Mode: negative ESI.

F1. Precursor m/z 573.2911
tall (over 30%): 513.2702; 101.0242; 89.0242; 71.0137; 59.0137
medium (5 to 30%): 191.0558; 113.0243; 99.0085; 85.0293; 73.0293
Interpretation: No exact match. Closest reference: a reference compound, CC1(C)C2CC=C(COC3OC(COC4OCC(O)(CO)C4O)C(O)C(O)C3O)C1C2 ([M+CH3COO]- 505.2291), shifted by +68.0626 (+C5H8). Formula C26H42O10, [M+CH3COO]-. The scaffold is a hypothesis. Collision energy 27.5.
Fragment ions: 513.2702 = C26H41O10- | 191.0558 = C7H11O6- | 113.0243 = C5H5O3- | 101.0242 = C4H5O3- | 99.0085 = C4H3O3- | 89.0242 = C3H5O3- | 85.0293 = C4H5O2- | 73.0293 = C3H5O2- | 71.0137 = C3H3O2- | 59.0137 = C2H3O2-

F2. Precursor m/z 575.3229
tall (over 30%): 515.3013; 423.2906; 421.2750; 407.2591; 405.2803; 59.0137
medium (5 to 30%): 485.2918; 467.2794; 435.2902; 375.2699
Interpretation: Ion formula C32H47O9-; adduct and structure open. Estimated probability 0.99. Collision energy 27.5.
Fragment ions: 515.3013 = C30H43O7- | 485.2918 = C29H41O6- | 467.2794 = C29H39O5- | 435.2902 = C29H39O3- | 423.2906 = C28H39O3- | 421.2750 = C28H37O3- | 407.2591 = C27H35O3- | 405.2803 = C28H37O2- | 375.2699 = C27H35O- | 59.0137 = C2H3O2-

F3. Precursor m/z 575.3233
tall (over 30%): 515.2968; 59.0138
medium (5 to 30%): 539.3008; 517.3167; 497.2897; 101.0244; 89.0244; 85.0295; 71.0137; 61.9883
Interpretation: Ion formula C32H47O9-; adduct and structure open. Class: Steroids and steroid derivatives. Estimated probability 0.94. Collision energy 27.5.
Fragment ions: 539.3008 = C32H43O7- | 517.3167 = C30H45O7- | 497.2897 = C30H41O6- | 101.0244 = C4H5O3- | 89.0244 = C3H5O3- | 85.0295 = C4H5O2- | 71.0137 = C3H3O2- | 59.0138 = C2H3O2-

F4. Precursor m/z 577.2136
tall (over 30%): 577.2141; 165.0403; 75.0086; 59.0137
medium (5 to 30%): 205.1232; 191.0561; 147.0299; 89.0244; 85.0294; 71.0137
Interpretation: Likely formula C25H38O15 ([M-H]-, ion C25H37O15-). Estimated probability 0.96. Collision energy 27.5.
Fragment ions: 577.2141 = C25H37O15- (precursor) | 205.1232 = C13H17O2- | 191.0561 = C7H11O6- | 165.0403 = C5H9O6- | 147.0299 = C5H7O5- | 89.0244 = C3H5O3- | 85.0294 = C4H5O2- | 75.0086 = C2H3O3- | 71.0137 = C3H3O2- | 59.0137 = C2H3O2-

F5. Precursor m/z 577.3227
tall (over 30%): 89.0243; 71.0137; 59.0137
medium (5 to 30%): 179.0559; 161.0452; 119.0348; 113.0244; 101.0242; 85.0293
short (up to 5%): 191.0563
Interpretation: Likely formula C28H50O12 ([M-H]-, ion C28H49O12-). Estimated probability 0.94. Collision energy 27.5.
Fragment ions: 191.0563 = C7H11O6- | 179.0559 = C6H11O6- | 161.0452 = C6H9O5- | 119.0348 = C4H7O4- | 113.0244 = C5H5O3- | 101.0242 = C4H5O3- | 89.0243 = C3H5O3- | 85.0293 = C4H5O2- | 71.0137 = C3H3O2- | 59.0137 = C2H3O2-

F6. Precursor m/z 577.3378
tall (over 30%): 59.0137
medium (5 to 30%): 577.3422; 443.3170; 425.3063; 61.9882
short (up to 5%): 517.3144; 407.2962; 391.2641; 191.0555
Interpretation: Ion formula C32H49O9-; adduct and structure open. Estimated probability 0.97. Collision energy 27.5.
Fragment ions: 577.3422 = C32H49O9- (precursor) | 443.3170 = C28H43O4- | 425.3063 = C28H41O3- | 407.2962 = C28H39O2- | 59.0137 = C2H3O2-

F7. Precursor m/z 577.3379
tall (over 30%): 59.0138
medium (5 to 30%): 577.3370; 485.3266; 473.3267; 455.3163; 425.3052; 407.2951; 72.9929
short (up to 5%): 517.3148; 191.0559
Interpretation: Ion formula C32H49O9-; adduct and structure open. Estimated probability 0.97. Collision energy 27.5.
Fragment ions: 577.3370 = C32H49O9- (precursor) | 517.3148 = C30H45O7- | 485.3266 = C30H45O5- | 473.3267 = C29H45O5- | 455.3163 = C29H43O4- | 425.3052 = C28H41O3- | 407.2951 = C28H39O2- | 191.0559 = C7H11O6- | 72.9929 = C2HO3- | 59.0138 = C2H3O2-

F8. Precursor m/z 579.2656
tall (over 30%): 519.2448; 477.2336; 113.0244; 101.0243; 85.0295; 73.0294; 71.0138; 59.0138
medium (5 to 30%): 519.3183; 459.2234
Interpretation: Ion formula C26H43O14-; adduct and structure open. Estimated probability 0.99. Collision energy 27.5.
Fragment ions: 519.2448 = C24H39O12- | 477.2336 = C22H37O11- | 459.2234 = C22H35O10- | 113.0244 = C5H5O3- | 101.0243 = C4H5O3- | 85.0295 = C4H5O2- | 73.0294 = C3H5O2- | 71.0138 = C3H3O2- | 59.0138 = C2H3O2-

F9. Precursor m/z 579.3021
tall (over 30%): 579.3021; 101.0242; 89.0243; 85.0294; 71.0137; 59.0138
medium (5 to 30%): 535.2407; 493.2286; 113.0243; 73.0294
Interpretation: Likely formula C27H48O13 ([M-H]-, ion C27H47O13-). Estimated probability 0.96. Collision energy 27.5.
Fragment ions: 579.3021 = C27H47O13- (precursor) | 535.2407 = C24H39O13- | 493.2286 = C22H37O12- | 113.0243 = C5H5O3- | 101.0242 = C4H5O3- | 89.0243 = C3H5O3- | 85.0294 = C4H5O2- | 73.0294 = C3H5O2- | 71.0137 = C3H3O2- | 59.0138 = C2H3O2-

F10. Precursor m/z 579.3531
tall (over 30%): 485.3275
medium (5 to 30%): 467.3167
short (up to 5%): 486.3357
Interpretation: Ion formula probably C32H51O9-. Estimated probability 0.68. Collision energy 27.5.
Fragment ions: 485.3275 = C30H45O5- | 467.3167 = C30H43O4-

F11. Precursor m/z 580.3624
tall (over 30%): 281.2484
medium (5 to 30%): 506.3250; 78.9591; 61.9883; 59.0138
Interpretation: Ion formula C28H55NO9P-; adduct and structure open. Class: Glycerophospholipids. Estimated probability 1.00. Collision energy 27.5.
Fragment ions: 506.3250 = C25H49NO7P- | 281.2484 = C18H33O2- | 78.9591 = O3P- | 59.0138 = C2H3O2-

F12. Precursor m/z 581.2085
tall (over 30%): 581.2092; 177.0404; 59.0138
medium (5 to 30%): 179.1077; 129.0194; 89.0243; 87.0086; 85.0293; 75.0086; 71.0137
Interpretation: Likely formula C24H38O16 ([M-H]-, ion C24H37O16-). Estimated probability 0.95. Collision energy 27.5.
Fragment ions: 581.2092 = C24H37O16- (precursor) | 179.1077 = C11H15O2- | 177.0404 = C6H9O6- | 129.0194 = C5H5O4- | 89.0243 = C3H5O3- | 87.0086 = C3H3O3- | 85.0293 = C4H5O2- | 75.0086 = C2H3O3- | 71.0137 = C3H3O2- | 59.0138 = C2H3O2-

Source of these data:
Study organism: Nerium oleander
Instrument: Q Exactive
Title: Reference metabolome of Nerium oleander, several tissues, redundant spectra removed
